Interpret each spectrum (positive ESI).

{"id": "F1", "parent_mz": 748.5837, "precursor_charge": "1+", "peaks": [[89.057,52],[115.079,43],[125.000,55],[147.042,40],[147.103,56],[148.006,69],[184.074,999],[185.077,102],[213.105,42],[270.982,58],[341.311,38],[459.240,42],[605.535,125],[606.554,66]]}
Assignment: PC 33:0, C41H82NO8P, [M+H]+; phosphatidylcholine by its class-specific fragments. Observed at 9.3 min.
Peak assignments: m/z 184.074 C5H15NO4P+; m/z 147.103 C7H15O3+; m/z 125.000 C2H6O4P+

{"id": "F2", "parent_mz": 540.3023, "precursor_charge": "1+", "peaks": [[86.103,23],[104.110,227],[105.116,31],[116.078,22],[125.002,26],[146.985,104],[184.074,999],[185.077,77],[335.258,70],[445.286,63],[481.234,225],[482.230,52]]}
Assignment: Ion formula C26H48NNaO7P+; adduct and structure open. Likely class: Glycerophospholipids. (p = 0.99). Observed at 6.1 min.
Peak assignments: m/z 482.230 C22H38NNaO7P+ loss of C4H10; m/z 481.234 C23H39NaO7P+ loss of C3H9N; m/z 445.286 C25H43NaO3P+ loss of CH5NO4; m/z 146.985 C4H4O4P+

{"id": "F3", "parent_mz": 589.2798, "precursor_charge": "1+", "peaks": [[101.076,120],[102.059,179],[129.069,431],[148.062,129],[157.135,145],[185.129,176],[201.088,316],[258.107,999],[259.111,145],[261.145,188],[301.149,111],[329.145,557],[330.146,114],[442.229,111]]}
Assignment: C24H41N6O11+; most likely C24H40N6O11 as [M+H]+. No structure assigned. Likely class: Carboxylic acids and derivatives. (p = 0.96). Observed at 2.7 min.
Peak assignments: m/z 301.149 C11H25O9+; m/z 261.145 C11H21N2O5+; m/z 185.129 C9H17N2O2+; m/z 148.062 C6H6N5+; m/z 129.069 C10H9+

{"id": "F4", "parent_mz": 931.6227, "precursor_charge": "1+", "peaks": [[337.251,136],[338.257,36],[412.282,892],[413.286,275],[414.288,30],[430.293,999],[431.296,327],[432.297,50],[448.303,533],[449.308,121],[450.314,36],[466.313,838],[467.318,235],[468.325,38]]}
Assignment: Ion formula C52H87N2O12+; adduct and structure open. Likely class: Steroids and steroid derivatives. (p = 1.00). Observed at 4.9 min.
Peak assignments: m/z 466.313 C33H40NO+; m/z 412.282 C23H40O6+•

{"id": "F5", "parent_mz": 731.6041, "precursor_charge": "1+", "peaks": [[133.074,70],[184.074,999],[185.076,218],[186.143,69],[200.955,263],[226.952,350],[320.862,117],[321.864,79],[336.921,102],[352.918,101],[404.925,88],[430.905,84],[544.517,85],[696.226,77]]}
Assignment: sphingomyelin; SM 36:1;O2; C41H83N2O6P; [M+H]+. Observed at 13.2 min.
Peak assignments: m/z 184.074 C5H15NO4P+

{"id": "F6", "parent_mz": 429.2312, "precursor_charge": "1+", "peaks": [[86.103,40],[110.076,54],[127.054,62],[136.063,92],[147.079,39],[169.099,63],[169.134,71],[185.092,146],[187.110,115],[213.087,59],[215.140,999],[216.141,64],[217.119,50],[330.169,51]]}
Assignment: C19H33N4O7+; most likely C19H32N4O7 as [M+H]+. No structure assigned. Likely class: Polypeptides. (p = 0.94). Observed at 2.7 min.
Peak assignments: m/z 217.119 C9H17N2O4+; m/z 215.140 C10H19N2O3+; m/z 213.087 C9H13N2O4+; m/z 185.092 C8H13N2O3+; m/z 169.134 C9H17N2O+; m/z 127.054 C10H7+
Candidates for C19H32N4O7 [M+H]+, with the chance of each: CC(C)C(N)C(=O)NC(CC(=O)O)C(=O)N1CCCC1C(=O)NC(C(=O)O)C(C)C (in silico), p=16%; something else, p=84%

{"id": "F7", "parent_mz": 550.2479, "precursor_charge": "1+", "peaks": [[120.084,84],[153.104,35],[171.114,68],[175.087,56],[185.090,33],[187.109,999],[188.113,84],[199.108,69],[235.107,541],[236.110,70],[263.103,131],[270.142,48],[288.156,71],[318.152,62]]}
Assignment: C25H36N5O9+; most likely C25H35N5O9 as [M+H]+. No structure assigned. Likely class: Polypeptides. (p = 0.96). Observed at 3.0 min.
Peak assignments: m/z 318.152 C9H24N3O9+; m/z 288.156 C12H22N3O5+; m/z 270.142 C7H20N5O6+; m/z 263.103 C13H15N2O4+; m/z 235.107 C12H15N2O3+; m/z 199.108 C9H15N2O3+; m/z 187.109 C8H15N2O3+; m/z 175.087 C10H11N2O+
Candidates for C25H35N5O9 [M+H]+, with the chance of each: CC(NC(=O)C1CCCN1C(=O)C(NC(=O)C(Cc1ccccc1)NC(=O)C(N)CC(=O)O)C(C)O)C(=O)O (in silico), p=21%; something else, p=79%

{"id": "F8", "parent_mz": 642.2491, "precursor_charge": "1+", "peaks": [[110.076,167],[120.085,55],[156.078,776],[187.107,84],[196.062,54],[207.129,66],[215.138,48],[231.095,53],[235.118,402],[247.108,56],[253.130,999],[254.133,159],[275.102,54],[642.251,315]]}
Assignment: C29H36N7O10+; most likely C29H35N7O10 as [M+H]+. No structure assigned. Likely class: Polypeptides. (p = 0.96). Observed at 2.7 min.
Peak assignments: m/z 642.251 C29H36N7O10+ (precursor); m/z 247.108 C13H15N2O3+; m/z 196.062 C10H6N5+
Candidates for C29H35N7O10 [M+H]+, with the chance of each: O=C(O)CC(NC(=O)C(Cc1ccc(O)cc1)NC(=O)C1CCC(=O)N1)C(=O)N1CCCC1C(=O)NC(Cc1cnc[nH]1)C(=O)O (in silico), p=22%; something else, p=78%

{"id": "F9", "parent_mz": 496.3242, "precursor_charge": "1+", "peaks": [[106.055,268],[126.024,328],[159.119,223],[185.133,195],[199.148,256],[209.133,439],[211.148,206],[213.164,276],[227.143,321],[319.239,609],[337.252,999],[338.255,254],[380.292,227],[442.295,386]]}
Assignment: Ion formula C27H46NO7+; adduct and structure open. Likely class: Steroids and steroid derivatives. (p = 1.00). Observed at 4.8 min.
Peak assignments: m/z 442.295 C27H40NO4+ loss of 3 H2O; m/z 380.292 C23H40O4+•; m/z 337.252 C24H33O+; m/z 227.143 C16H19O+; m/z 213.164 C16H21+; m/z 211.148 C16H19+; m/z 209.133 C16H17+; m/z 199.148 C15H19+; m/z 185.133 C14H17+

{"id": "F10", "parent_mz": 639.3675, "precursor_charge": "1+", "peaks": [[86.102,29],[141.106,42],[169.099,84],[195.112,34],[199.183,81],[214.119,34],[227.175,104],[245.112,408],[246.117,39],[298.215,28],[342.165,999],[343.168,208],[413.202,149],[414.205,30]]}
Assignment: C30H51N6O9+; most likely C30H50N6O9 as [M+H]+. No structure assigned. Likely class: Polypeptides. (p = 0.95). Observed at 3.2 min.
Peak assignments: m/z 413.202 C18H29N4O7+; m/z 227.175 C12H23N2O2+

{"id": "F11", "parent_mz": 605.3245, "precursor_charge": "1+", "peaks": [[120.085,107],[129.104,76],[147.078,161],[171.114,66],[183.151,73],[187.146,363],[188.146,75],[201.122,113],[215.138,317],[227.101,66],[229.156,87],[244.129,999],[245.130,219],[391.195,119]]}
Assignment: C29H45N6O8+; most likely C29H44N6O8 as [M+H]+. No structure assigned. Likely class: Polypeptides. (p = 0.91). Observed at 3.6 min.
Peak assignments: m/z 391.195 C14H27N6O7+; m/z 244.129 C10H18N3O4+; m/z 229.156 C11H21N2O3+; m/z 171.114 C8H15N2O2+

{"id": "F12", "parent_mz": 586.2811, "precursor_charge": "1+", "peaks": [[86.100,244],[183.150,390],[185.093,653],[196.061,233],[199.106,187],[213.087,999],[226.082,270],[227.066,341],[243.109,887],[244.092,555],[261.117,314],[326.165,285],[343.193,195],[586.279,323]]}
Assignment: C24H40N7O10+; most likely C24H39N7O10 as [M+H]+. No structure assigned. Likely class: Polypeptides. (p = 0.94). Observed at 2.0 min.
Peak assignments: m/z 586.279 C24H40N7O10+ (precursor); m/z 326.165 C19H22N2O3+•; m/z 244.092 C9H14N3O5+; m/z 243.109 C9H15N4O4+; m/z 227.066 C9H11N2O5+; m/z 226.082 C9H12N3O4+; m/z 213.087 C9H13N2O4+; m/z 199.106 C7H13N5O2+•; m/z 185.093 C8H13N2O3+; m/z 183.150 C10H19N2O+
Candidates for C24H39N7O10 [M+H]+, with the chance of each: CC(C)CC(NC(=O)C1CCCN1C(=O)C(N)CC(=O)O)C(=O)NC(CCC(N)=O)C(=O)NC(CC(N)=O)C(=O)O (in silico), p=12%; something else, p=88%

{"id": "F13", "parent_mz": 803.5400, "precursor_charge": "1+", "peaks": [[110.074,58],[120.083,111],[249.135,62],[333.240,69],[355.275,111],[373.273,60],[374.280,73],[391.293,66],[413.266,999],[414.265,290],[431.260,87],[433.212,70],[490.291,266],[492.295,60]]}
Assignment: Ion formula C48H76NaO8+; adduct and structure open. Likely class: Steroids and steroid derivatives. (p = 0.92). Observed at 5.9 min.
Peak assignments: m/z 490.291 C26H43NaO7+•; m/z 431.260 C29H35O3+; m/z 413.266 C24H38NaO4+; m/z 333.240 C19H34NaO3+; m/z 249.135 C11H21O6+

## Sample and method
Organism: Mus musculus
Acquired on: maXis 4G
Sample: material: jejunum; extract: methanol-water (7:3); treatment: taurocholic acid gavage
Project: Bile acids gavage experiment
